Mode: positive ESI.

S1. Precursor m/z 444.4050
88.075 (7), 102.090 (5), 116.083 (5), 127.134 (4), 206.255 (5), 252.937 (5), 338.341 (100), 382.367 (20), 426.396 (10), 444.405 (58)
Ion C26H54NO4+, likely [M+H]+ of C26H53NO4; structure open. (p = 0.83). Retention 867 s.
Chance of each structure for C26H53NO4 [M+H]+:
CCCCCCCCC=CCCCCCCCCN(CCOCCO)CCOCCO: 12%
CCCCCCCCC=CCCCCCCCCN(CCOC(C)O)CCOC(C)O: 5%
not listed: 83%
Assigned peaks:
88.075 C4H10NO+
102.090 C5H12NO+
338.341 C22H44NO+
382.367 C24H48NO2+ loss of C2H6O2
444.405 precursor

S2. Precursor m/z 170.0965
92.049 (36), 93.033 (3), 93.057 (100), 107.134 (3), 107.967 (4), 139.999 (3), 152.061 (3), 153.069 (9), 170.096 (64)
The ion is C12H12N+. Class: Benzene and substituted derivatives. (p = 1.00). Retention 902 s.
Assigned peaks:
92.049 C6H6N+ loss of C6H6
93.057 C6H7N+•
153.069 C12H9+ loss of NH3
170.096 precursor

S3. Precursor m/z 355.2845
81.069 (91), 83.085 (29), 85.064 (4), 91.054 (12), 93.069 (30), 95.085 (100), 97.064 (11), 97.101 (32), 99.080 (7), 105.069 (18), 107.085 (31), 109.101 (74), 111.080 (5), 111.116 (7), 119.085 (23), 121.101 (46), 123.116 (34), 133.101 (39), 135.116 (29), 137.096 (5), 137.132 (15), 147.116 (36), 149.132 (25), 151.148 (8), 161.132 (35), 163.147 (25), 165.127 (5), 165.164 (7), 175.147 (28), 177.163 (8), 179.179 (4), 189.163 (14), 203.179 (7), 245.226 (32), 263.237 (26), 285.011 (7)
The ion is C21H39O4+. (p = 1.00). Retention 873 s.
Assigned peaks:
81.069 C6H9+
83.085 C6H11+
85.064 C5H9O+
91.054 C7H7+
93.069 C7H9+
95.085 C7H11+
97.064 C6H9O+
97.101 C7H13+
99.080 C6H11O+
105.069 C8H9+
107.085 C8H11+
109.101 C8H13+
111.080 C7H11O+
111.116 C8H15+
119.085 C9H11+
121.101 C9H13+
123.116 C9H15+
133.101 C10H13+
135.116 C10H15+
137.096 C9H13O+
137.132 C10H17+
147.116 C11H15+
149.132 C11H17+
151.148 C11H19+
161.132 C12H17+
163.147 C12H19+
165.127 C11H17O+
165.164 C12H21+
175.147 C13H19+
177.163 C13H21+
179.179 C13H23+
189.163 C14H21+
245.226 C18H29+
263.237 C18H31O+ loss of C3H8O3

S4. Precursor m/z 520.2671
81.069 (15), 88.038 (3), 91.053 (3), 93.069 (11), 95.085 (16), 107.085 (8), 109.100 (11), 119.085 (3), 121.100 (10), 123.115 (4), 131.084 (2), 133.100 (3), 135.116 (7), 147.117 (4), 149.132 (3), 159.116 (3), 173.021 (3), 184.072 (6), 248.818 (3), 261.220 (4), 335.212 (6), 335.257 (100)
The ion is C24H43NO9P+. (p = 0.99). Retention 863 s.
Assigned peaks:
81.069 C6H9+
93.069 C7H9+
95.085 C7H11+
107.085 C8H11+
109.100 C8H13+
121.100 C9H13+
123.115 C9H15+
135.116 C10H15+
147.117 C11H15+
184.072 C5H15NO4P+
261.220 C18H29O+
335.257 C21H35O3+

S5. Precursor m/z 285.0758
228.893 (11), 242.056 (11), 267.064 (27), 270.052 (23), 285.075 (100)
Ion C16H13O5+, likely [M+H]+ of C16H12O5; structure open. (p = 0.98). Retention 839 s.
Assigned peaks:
242.056 C14H10O4+•
267.064 C16H11O4+ loss of H2O
285.075 precursor

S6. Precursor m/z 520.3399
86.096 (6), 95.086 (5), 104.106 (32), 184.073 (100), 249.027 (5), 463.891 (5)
Fragments are those of a lysophosphatidylcholine. Mass fits LPC 18:2, C26H50NO7P, as [M+H]+. Double-bond position and branching are not determined. Retention 927 s.
Assigned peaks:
86.096 C5H12N+
95.086 C7H11+
104.106 C5H14NO+
184.073 C5H15NO4P+

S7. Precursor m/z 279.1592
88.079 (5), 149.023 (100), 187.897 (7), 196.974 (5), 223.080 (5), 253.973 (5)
Ion C16H23O4+, likely [M+H]+ of C16H22O4; structure open. (p = 0.95). Retention 929 s.
Chance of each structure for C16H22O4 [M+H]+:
Dibutyl phthalate, CCCCOC(=O)c1ccccc1C(=O)OCCCC: 17%
Diisobutyl phthalate, CC(C)COC(=O)c1ccccc1C(=O)OCC(C)C: 5%
Octyl hydrogen phthalate, CCCCCCCCOC(=O)c1ccccc1C(=O)O: 5%
not listed: 73%
Assigned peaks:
149.023 C8H5O3+

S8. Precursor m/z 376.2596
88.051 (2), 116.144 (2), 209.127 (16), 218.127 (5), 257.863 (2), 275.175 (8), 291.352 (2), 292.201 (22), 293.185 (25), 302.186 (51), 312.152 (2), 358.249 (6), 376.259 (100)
The ion is C21H34N3O3+. (p = 0.93). Retention 867 s.
Assigned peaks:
209.127 C11H17N2O2+
218.127 C12H16N3O+
275.175 C16H23N2O2+
292.201 C16H26N3O2+ loss of C5H8O
293.185 C16H25N2O3+ loss of C5H9N
302.186 C17H24N3O2+ loss of C4H10O
376.259 precursor

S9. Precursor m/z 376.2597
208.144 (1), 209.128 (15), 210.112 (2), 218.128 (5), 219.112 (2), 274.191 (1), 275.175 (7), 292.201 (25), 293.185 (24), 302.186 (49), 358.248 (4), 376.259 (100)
The ion is C21H34N3O3+. (p = 0.93). Retention 853 s.
Assigned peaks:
209.128 C11H17N2O2+
210.112 C11H16NO3+
218.128 C12H16N3O+
275.175 C16H23N2O2+
292.201 C16H26N3O2+ loss of C5H8O
293.185 C16H25N2O3+ loss of C5H9N
302.186 C17H24N3O2+ loss of C4H10O
358.248 C21H32N3O2+ loss of H2O
376.259 precursor

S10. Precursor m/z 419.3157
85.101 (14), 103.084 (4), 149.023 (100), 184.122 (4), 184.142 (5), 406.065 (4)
Ion C26H43O4+, likely [M+H]+ of C26H42O4; structure open. (p = 0.95). Retention 851 s.
Chance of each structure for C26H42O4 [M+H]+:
Diisononyl phthalate, CC(C)CCCCCCOC(=O)c1ccccc1C(=O)OCCCCCCC(C)C: 30%
Dinonyl phthalate, CCCCCCCCCOC(=O)c1ccccc1C(=O)OCCCCCCCCC: 5%
Octyl decyl phthalate, CCCCCCCCCCOC(=O)c1ccccc1C(=O)OCCCCCCCC: 4%
not listed: 61%
Assigned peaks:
85.101 C6H13+
149.023 C8H5O3+

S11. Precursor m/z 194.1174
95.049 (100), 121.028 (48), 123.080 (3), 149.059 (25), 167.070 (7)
The ion is C11H16NO2+. (p = 1.00). Retention 904 s.
Assigned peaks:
95.049 C6H7O+ loss of C5H9NO
121.028 C7H5O2+ loss of C4H11N
149.059 C9H9O2+ loss of C2H7N

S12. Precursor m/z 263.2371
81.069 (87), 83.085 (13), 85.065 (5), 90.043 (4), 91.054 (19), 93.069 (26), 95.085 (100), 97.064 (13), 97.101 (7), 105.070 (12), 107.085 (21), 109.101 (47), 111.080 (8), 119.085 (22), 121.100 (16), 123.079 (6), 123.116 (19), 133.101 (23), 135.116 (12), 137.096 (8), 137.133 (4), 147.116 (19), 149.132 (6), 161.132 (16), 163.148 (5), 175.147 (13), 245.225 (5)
The ion is C18H31O+. (p = 1.00). Retention 873 s.
Assigned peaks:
81.069 C6H9+
83.085 C6H11+
85.065 C5H9O+
91.054 C7H7+
93.069 C7H9+
95.085 C7H11+
97.064 C6H9O+
97.101 C7H13+
105.070 C8H9+
107.085 C8H11+
109.101 C8H13+
111.080 C7H11O+
119.085 C9H11+
121.100 C9H13+
123.079 C8H11O+
123.116 C9H15+
133.101 C10H13+
135.116 C10H15+
137.096 C9H13O+
147.116 C11H15+
149.132 C11H17+
161.132 C12H17+
163.148 C12H19+
175.147 C13H19+ loss of C5H12O
245.225 C18H29+ loss of H2O

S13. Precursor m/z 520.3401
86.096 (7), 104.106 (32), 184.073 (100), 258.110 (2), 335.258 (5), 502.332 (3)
Fragments are those of a lysophosphatidylcholine. Mass fits LPC 18:2, C26H50NO7P, as [M+H]+. Retention 921 s.
Assigned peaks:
86.096 C5H12N+
104.106 C5H14NO+
184.073 C5H15NO4P+

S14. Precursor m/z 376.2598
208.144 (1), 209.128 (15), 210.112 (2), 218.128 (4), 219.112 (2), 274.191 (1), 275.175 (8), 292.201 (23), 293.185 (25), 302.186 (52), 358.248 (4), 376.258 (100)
The ion is C21H34N3O3+. (p = 0.93). Retention 860 s.
Assigned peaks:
209.128 C11H17N2O2+
210.112 C11H16NO3+
218.128 C12H16N3O+
219.112 C12H15N2O2+
275.175 C16H23N2O2+
292.201 C16H26N3O2+ loss of C5H8O
293.185 C16H25N2O3+ loss of C5H9N
302.186 C17H24N3O2+ loss of C4H10O
358.248 C21H32N3O2+ loss of H2O
376.258 precursor

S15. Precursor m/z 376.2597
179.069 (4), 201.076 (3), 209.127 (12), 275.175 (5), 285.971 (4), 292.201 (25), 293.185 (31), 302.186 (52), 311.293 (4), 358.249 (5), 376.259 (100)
The ion is C21H34N3O3+. (p = 0.93). Retention 871 s.
Assigned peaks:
179.069 C10H11O3+
209.127 C11H17N2O2+
292.201 C16H26N3O2+ loss of C5H8O
293.185 C16H25N2O3+ loss of C5H9N
302.186 C17H24N3O2+ loss of C4H10O
376.259 precursor

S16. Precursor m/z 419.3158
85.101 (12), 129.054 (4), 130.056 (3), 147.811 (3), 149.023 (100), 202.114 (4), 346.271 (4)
Ion C26H43O4+, likely [M+H]+ of C26H42O4; structure open. (p = 0.95). Retention 870 s.
Chance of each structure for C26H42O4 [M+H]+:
Diisononyl phthalate, CC(C)CCCCCCOC(=O)c1ccccc1C(=O)OCCCCCCC(C)C: 30%
Dinonyl phthalate, CCCCCCCCCOC(=O)c1ccccc1C(=O)OCCCCCCCCC: 5%
Octyl decyl phthalate, CCCCCCCCCCOC(=O)c1ccccc1C(=O)OCCCCCCCC: 5%
not listed: 60%
Assigned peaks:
85.101 C6H13+
129.054 C6H9O3+
149.023 C8H5O3+

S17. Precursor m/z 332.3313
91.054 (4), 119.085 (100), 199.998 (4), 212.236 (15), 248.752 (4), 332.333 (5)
The ion is C23H42N+. Class: Benzene and substituted derivatives. (p = 1.00). Retention 870 s.
Assigned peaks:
119.085 C9H11+
212.236 C14H30N+
332.333 precursor

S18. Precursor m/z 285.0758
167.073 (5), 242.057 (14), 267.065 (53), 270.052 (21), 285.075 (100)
Ion C16H13O5+, likely [M+H]+ of C16H12O5; structure open. (p = 0.98). Retention 921 s.
Assigned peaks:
267.065 C16H11O4+ loss of H2O
270.052 C15H10O5+•
285.075 precursor

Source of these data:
Organism or sample type: Sorghum bicolor
Mass spectrometer: Orbitrap Fusion
Study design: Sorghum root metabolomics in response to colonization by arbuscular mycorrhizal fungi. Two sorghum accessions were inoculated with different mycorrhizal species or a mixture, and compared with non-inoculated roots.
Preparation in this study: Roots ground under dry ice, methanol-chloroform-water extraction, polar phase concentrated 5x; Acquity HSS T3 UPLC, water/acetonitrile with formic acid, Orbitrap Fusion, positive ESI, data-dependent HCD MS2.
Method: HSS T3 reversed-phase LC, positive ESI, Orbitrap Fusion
Material: root
Strain: accession PI56
Title: Sorghum Root Metabolomics
